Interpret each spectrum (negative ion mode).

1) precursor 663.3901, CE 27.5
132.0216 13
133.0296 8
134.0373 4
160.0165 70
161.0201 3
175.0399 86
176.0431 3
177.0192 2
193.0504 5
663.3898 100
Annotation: Likely formula C40H56O8 ([M-H]-, ion C40H55O8-).
Peaks: 133.0296 = C8H5O2-; 175.0399 = C10H7O3-; 193.0504 = C10H9O4-; 663.3898 = C40H55O8- precursor
Possible structures for C40H56O8 [M-H]- (probability): 3-O-trans-Feruloyleuscaphic acid, COc1cc(C=CC(=O)OC2C(O)CC3(C)C(CCC4(C)C3CC=C3C5C(C(=O)O)(CCC(C)C5(C)O)CCC34C)C2(C)C)ccc1O, p=0.08; COc1cc(C=CC(=O)OCC2(C)C(O)CCC3(C)C2CCC2(C)C3CC=C3C4C(C(=O)O)(CCC(C)C4(C)O)CCC32C)ccc1O, p=0.04; none of these, p=0.88

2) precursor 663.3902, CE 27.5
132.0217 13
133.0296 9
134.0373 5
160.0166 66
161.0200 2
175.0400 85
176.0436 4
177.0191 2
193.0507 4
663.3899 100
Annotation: Likely formula C40H56O8 ([M-H]-, ion C40H55O8-).
Peaks: 133.0296 = C8H5O2-; 175.0400 = C10H7O3-; 193.0507 = C10H9O4-; 663.3899 = C40H55O8- precursor
Possible structures for C40H56O8 [M-H]- (probability): 3-O-trans-Feruloyleuscaphic acid, COc1cc(C=CC(=O)OC2C(O)CC3(C)C(CCC4(C)C3CC=C3C5C(C(=O)O)(CCC(C)C5(C)O)CCC34C)C2(C)C)ccc1O, p=0.08; COc1cc(C=CC(=O)OCC2(C)C(O)CCC3(C)C2CCC2(C)C3CC=C3C4C(C(=O)O)(CCC(C)C4(C)O)CCC32C)ccc1O, p=0.04; none of these, p=0.88

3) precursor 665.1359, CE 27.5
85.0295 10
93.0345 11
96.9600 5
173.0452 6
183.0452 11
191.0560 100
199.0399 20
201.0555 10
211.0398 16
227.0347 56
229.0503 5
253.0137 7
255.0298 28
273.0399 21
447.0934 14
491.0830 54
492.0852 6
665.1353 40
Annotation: Likely formula C29H30O18 ([M-H]-, ion C29H29O18-).
Peaks: 85.0295 = C4H5O2-; 93.0345 = C6H5O-; 173.0452 = C7H9O5-; 183.0452 = C12H7O2-; 191.0560 = C7H11O6-; 199.0399 = C12H7O3-; 201.0555 = C12H9O3-; 211.0398 = C13H7O3-; 227.0347 = C13H7O4-; 229.0503 = C13H9O4-; 447.0934 = C21H19O11-; 491.0830 = C22H19O13-; 665.1353 = C29H29O18- precursor

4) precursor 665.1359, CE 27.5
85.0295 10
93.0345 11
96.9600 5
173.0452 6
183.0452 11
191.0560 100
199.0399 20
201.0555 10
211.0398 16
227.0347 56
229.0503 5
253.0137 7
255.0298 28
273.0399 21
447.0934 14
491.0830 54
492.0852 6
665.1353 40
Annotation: Likely formula C29H30O18 ([M-H]-, ion C29H29O18-).
Peaks: 85.0295 = C4H5O2-; 93.0345 = C6H5O-; 173.0452 = C7H9O5-; 183.0452 = C12H7O2-; 191.0560 = C7H11O6-; 199.0399 = C12H7O3-; 201.0555 = C12H9O3-; 211.0398 = C13H7O3-; 227.0347 = C13H7O4-; 229.0503 = C13H9O4-; 447.0934 = C21H19O11-; 491.0830 = C22H19O13-; 665.1353 = C29H29O18- precursor

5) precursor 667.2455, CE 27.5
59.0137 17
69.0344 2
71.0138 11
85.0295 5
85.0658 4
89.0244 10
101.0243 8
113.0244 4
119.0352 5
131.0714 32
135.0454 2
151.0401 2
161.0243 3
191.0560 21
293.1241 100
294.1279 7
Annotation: Ion formula probably C28H43O18-.
Peaks: 59.0137 = C2H3O2-; 71.0138 = C3H3O2-; 85.0295 = C4H5O2-; 85.0658 = C5H9O-; 89.0244 = C3H5O3-; 101.0243 = C4H5O3-; 119.0352 = C4H7O4-; 131.0714 = C6H11O3-; 191.0560 = C7H11O6-; 293.1241 = C12H21O8-

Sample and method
Organism listed for the study: Nyssa sinensis
Instrument: Q Exactive
Project: Reference metabolome of Nyssa sinensis, several tissues, redundant spectra removed
